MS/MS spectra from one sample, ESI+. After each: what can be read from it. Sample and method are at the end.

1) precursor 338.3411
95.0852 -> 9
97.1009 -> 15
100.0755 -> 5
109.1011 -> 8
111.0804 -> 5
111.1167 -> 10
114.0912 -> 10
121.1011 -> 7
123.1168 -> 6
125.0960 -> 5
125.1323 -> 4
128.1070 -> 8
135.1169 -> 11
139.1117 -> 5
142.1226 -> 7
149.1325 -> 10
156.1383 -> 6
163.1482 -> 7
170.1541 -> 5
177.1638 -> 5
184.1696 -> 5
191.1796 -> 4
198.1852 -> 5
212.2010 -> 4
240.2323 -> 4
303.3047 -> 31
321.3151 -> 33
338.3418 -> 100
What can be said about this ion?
Fragments: 321.3151 C22H41O+, 303.3047 C22H39+, 135.1169 C10H15+, 97.1009 C7H13+. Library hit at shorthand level: FA 22:1 amide | C22H43NO | [M+H]+. Double-bond position and branching are not determined. Eluted at 14.3 min.

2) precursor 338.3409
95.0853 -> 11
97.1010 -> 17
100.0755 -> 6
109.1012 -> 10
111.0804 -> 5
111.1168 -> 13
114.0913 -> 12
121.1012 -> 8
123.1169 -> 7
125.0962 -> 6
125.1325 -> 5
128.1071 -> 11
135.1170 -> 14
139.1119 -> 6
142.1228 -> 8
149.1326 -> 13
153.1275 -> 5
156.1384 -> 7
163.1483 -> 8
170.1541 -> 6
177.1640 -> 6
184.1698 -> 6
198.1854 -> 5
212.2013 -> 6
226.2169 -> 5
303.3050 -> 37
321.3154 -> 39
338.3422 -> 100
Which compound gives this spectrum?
C22H43NO, seen as [M+H]+: FA 22:1 amide. Eluted at 13.6 min.

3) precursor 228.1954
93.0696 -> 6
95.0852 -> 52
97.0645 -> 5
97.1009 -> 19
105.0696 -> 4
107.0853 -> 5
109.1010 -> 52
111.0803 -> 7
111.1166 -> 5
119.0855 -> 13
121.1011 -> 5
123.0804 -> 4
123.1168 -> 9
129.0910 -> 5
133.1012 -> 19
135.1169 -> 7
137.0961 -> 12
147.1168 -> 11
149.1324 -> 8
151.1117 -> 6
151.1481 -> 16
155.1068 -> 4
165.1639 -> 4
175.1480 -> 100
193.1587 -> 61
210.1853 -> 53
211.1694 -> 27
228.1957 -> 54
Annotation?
Peaks explained: 211.1694 C13H23O2+, 210.1853 C13H24NO+, 193.1587 C13H21O+, 175.1480 C13H19+, 109.1010 C8H13+, 95.0852 C7H11+. Ion formula C13H26NO2+; adduct and structure open. Class: Fatty Acyls. Eluted at 10.2 min.

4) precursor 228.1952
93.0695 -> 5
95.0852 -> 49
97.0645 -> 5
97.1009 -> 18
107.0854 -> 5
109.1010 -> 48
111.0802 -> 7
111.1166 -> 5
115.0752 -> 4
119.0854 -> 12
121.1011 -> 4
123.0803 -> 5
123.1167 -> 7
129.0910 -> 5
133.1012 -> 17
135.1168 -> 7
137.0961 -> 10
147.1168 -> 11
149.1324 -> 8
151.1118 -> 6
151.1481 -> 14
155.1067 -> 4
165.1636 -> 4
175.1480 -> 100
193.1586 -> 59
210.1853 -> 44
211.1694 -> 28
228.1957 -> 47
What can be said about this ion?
Ion formula C13H26NO2+; adduct and structure open. Eluted at 9.7 min.

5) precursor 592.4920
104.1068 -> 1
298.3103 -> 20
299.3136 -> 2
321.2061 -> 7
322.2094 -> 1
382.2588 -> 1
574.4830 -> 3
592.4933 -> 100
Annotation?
Best formula C36H65NO5 as [M+H]+; not identified further. Eluted at 14.8 min.

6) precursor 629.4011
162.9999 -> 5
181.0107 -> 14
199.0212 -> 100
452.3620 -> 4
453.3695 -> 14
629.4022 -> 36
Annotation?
C35H58NaO8+; most likely C35H58O8 as [M+Na]+. No structure assigned. Eluted at 9.6 min.
Chance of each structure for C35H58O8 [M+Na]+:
- Cc1c(C)c2c(c(C)c1OC1OC(C(=O)O)C(O)C(O)C1O)CCC(C)(CCCC(C)CCCC(C)CCCC(C)C)O2 (in silico) (0.14)
- not listed (0.86)

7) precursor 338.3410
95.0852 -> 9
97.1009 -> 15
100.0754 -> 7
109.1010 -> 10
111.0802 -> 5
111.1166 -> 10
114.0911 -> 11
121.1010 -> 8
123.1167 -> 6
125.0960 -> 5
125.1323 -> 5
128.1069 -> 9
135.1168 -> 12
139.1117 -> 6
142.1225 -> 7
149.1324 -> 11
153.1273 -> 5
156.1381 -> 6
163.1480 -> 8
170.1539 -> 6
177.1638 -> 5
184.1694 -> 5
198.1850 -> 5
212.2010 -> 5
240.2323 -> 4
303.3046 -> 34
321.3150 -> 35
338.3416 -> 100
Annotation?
[M+H]+ of FA 22:1 amide, C22H43NO; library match, given at the level the spectrum supports. Eluted at 14.0 min.

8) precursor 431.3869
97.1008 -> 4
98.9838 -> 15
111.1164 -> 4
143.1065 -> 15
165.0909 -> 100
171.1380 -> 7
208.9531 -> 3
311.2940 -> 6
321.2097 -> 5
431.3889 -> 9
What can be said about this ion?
Ion formula C29H51O2+; adduct and structure open. Eluted at 9.8 min.

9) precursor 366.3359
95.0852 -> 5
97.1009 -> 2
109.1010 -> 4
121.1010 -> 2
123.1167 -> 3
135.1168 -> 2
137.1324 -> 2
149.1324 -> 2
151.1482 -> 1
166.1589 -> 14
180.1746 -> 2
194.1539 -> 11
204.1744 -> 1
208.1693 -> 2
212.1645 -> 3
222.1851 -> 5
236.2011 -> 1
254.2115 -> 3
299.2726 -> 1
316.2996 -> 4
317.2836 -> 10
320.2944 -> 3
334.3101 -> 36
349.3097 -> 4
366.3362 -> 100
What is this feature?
Ion formula C23H44NO2+; adduct and structure open. Eluted at 10.0 min.

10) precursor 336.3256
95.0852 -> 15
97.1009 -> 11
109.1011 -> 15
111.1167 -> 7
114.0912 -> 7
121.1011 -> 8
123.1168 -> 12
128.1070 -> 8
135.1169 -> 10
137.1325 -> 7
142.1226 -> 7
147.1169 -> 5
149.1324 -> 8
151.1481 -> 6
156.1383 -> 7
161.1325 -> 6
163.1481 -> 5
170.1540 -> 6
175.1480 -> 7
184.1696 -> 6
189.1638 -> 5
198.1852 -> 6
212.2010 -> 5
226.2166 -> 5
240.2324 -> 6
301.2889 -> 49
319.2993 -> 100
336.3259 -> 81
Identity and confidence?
Ion formula C22H42NO+; adduct and structure open. Eluted at 11.8 min.

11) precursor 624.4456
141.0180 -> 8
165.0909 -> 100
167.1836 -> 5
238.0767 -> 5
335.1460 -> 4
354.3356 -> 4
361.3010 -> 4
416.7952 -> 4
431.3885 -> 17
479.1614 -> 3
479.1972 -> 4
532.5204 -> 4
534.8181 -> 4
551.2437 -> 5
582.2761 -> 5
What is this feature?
C35H62NO8+; most likely C35H58O8 as [M+NH4]+. No structure assigned. Class: Prenol lipids. Eluted at 9.7 min.
Chance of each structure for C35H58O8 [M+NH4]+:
- Cc1c(C)c2c(c(C)c1OC1OC(C(=O)O)C(O)C(O)C1O)CCC(C)(CCCC(C)CCCC(C)CCCC(C)C)O2 (in silico) (0.21)
- not listed (0.79)

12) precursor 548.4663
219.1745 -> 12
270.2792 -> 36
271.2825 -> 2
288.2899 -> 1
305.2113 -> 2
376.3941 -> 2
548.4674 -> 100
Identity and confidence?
Assigned ions: 270.2792 C17H36NO+, 219.1745 C15H23O+. The ion is best explained as C34H62NO4+. Eluted at 14.6 min.

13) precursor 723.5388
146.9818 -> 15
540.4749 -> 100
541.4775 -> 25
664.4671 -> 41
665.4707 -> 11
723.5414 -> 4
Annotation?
[M+Na]+ of SM 34:2;O2, C39H77N2O6P. Eluted at 16.0 min.

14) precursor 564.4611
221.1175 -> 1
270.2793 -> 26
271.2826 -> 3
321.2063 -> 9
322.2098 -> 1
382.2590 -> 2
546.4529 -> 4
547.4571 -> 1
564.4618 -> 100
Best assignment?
Ion C34H62NO5+; neutral C34H61NO5, RDBE 5; structure open. Eluted at 12.5 min.

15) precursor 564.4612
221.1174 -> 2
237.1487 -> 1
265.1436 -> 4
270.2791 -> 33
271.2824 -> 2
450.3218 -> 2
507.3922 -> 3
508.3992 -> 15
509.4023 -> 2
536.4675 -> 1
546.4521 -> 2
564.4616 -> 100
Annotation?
C34H62NO5+ fits the precursor and fragments; [M+H]+ of C34H61NO5. Structure not assigned. Eluted at 14.1 min.

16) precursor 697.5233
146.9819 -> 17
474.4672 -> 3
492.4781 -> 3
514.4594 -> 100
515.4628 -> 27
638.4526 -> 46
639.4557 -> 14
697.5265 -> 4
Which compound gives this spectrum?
[M+Na]+ of SM 32:1;O2, C37H75N2O6P. Eluted at 15.7 min.

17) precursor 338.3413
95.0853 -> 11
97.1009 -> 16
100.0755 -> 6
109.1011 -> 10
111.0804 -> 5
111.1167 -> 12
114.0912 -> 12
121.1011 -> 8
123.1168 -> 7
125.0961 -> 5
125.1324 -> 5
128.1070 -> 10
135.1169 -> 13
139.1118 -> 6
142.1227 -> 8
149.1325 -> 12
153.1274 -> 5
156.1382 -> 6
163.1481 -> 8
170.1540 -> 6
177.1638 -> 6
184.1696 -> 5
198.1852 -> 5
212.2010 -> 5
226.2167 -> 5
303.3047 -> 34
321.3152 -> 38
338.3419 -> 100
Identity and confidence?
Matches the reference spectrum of FA 22:1 amide: C22H43NO, ion [M+H]+. Eluted at 14.2 min.

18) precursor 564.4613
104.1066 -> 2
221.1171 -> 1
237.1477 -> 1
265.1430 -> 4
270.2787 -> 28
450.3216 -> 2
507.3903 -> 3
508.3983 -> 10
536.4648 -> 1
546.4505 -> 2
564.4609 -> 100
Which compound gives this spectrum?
Fragment formulas: 546.4505 C34H60NO4+, 508.3983 C30H54NO5+, 450.3216 C26H44NO5+, 270.2787 C17H36NO+, 265.1430 C15H21O4+, 104.1066 C5H14NO+. Ion C34H62NO5+; neutral C34H61NO5, RDBE 5; structure open. Eluted at 14.3 min.

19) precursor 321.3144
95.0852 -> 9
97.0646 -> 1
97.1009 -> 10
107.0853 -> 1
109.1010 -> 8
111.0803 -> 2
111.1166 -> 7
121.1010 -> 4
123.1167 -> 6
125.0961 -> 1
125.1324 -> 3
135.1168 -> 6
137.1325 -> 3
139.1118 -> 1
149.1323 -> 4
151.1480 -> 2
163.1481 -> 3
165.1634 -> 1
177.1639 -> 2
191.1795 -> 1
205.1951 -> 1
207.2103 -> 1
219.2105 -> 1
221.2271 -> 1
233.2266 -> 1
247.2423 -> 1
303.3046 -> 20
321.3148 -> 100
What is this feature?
Peaks explained: 303.3046 C22H39+, 97.1009 C7H13+, 95.0852 C7H11+. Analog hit: Lactobacillic acid | CCCCCCC1CC1CCCCCCCCCC(=O)O | [M+H-H2O]+ | delta +42.0470 | +C3H6. Ion formula C22H41O+. Eluted at 13.9 min.

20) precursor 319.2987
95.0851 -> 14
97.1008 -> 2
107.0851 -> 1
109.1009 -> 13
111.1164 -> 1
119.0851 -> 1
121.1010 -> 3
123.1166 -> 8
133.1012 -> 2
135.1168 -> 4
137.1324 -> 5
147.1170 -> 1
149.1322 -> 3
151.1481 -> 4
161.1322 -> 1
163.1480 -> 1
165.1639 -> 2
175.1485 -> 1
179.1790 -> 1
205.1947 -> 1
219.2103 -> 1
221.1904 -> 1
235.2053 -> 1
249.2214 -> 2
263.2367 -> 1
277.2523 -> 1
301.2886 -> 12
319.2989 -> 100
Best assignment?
Main product ions: 301.2886 C22H37+, 123.1166 C9H15+, 109.1009 C8H13+, 95.0851 C7H11+. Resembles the [M+H-H2O]+ spectrum of FA 18:2 (m/z 263.2369); the precursor differs by +C4H8. That gives C22H39O+. Most simply C4H8 more (longer chain), position undetermined. The formula is firmer than the structure. Eluted at 11.9 min.

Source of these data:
Sample origin: Homo sapiens
Material: plasma
Method: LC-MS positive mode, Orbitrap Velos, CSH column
Extract: modified Folch chloroform/methanol
Dataset: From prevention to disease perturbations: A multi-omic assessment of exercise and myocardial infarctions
